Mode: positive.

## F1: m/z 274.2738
99.9866 / 2, 132.1027 / 3 <C6H14NO2+>, 134.1176 / 8 <C6H16NO2+>, 184.2067 / 3 <C12H26N+ loss of C4H10O2>, 186.2205 / 11 <C12H28N+ loss of C4H8O2>, 187.2256 / 2, 274.2740 / 100 <precursor>
Interpretation: Likely formula C16H36NO2 ([M]+, ion C16H36NO2+). It comes off at 347 s.
Chance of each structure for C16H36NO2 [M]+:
  19% decyl-[2-(2-hydroxyethoxy)ethyl]-dimethylazanium, CCCCCCCCCC[N+](C)(C)CCOCCO
  14% decyl-(2-hydroxy-3-methoxypropyl)-dimethylazanium, CCCCCCCCCC[N+](C)(C)CC(O)COC
  4% CCCCCCCCCC[N+](C)(C)CCC(O)CO (in silico)
  63% something else

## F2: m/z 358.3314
102.0914 / 23 <C5H12NO+>, 120.1020 / 10 <C5H14NO2+>, 283.2624 / 100 <C18H35O2+ loss of C3H9NO>, 284.2656 / 23, 285.2686 / 3, 356.3505 / 2, 358.3300 / 16 <precursor>
Interpretation: Likely formula C21H43NO3 ([M+H]+, ion C21H44NO3+). Class: Fatty Acyls. It comes off at 499 s.
Chance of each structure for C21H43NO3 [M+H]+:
  21% 2-[2-hydroxyethyl(methyl)amino]ethyl hexadecanoate, CCCCCCCCCCCCCCCC(=O)OCCN(C)CCO
  79% something else

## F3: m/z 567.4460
117.0901 / 4, 133.0848 / 10 <C6H13O3+>, 215.1268 / 97 <C11H19O4+>, 216.1298 / 6, 311.2936 / 100 <C20H39O2+>, 312.2972 / 11, 443.3002 / 3
Interpretation: Ion formula C30H63O9+; adduct and structure open. This ion alone may not settle the call. It comes off at 579 s.

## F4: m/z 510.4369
117.0953 / 8, 133.0862 / 100, 134.0900 / 12, 141.1631 / 5 <C10H21+>, 151.0963 / 5 <C6H15O4+>, 177.1124 / 69, 178.1169 / 15, 195.1234 / 20 <C8H19O5+>, 211.2411 / 23 <C15H31+>, 221.1368 / 11, 239.1509 / 17, 240.1501 / 7, 255.2668 / 7 <C17H35O+>, 265.1640 / 7 <C12H25O6+>, 283.1746 / 67 <C12H27O7+>, 284.1803 / 8, 299.2934 / 13, 300.2973 / 7, 493.4108 / 30 <C27H57O7+ loss of NH3>, 494.4098 / 24 <C26H56NO7+ loss of CH4>
Interpretation: Ion formula C27H60NO7+; adduct and structure open. It comes off at 610 s.

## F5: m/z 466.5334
242.2837 / 8 <C16H36N+>, 270.3173 / 4 <C18H40N+>, 298.3477 / 4 <C20H44N+>, 466.5344 / 100 <precursor>
Interpretation: Ion formula C32H68N+; adduct and structure open. Class: Organonitrogen compounds. It comes off at 765 s.

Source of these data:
Study organism: Homo sapiens
Mass spectrometer: maXis
Sample: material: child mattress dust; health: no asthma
Data set: Mattress Dust
Repository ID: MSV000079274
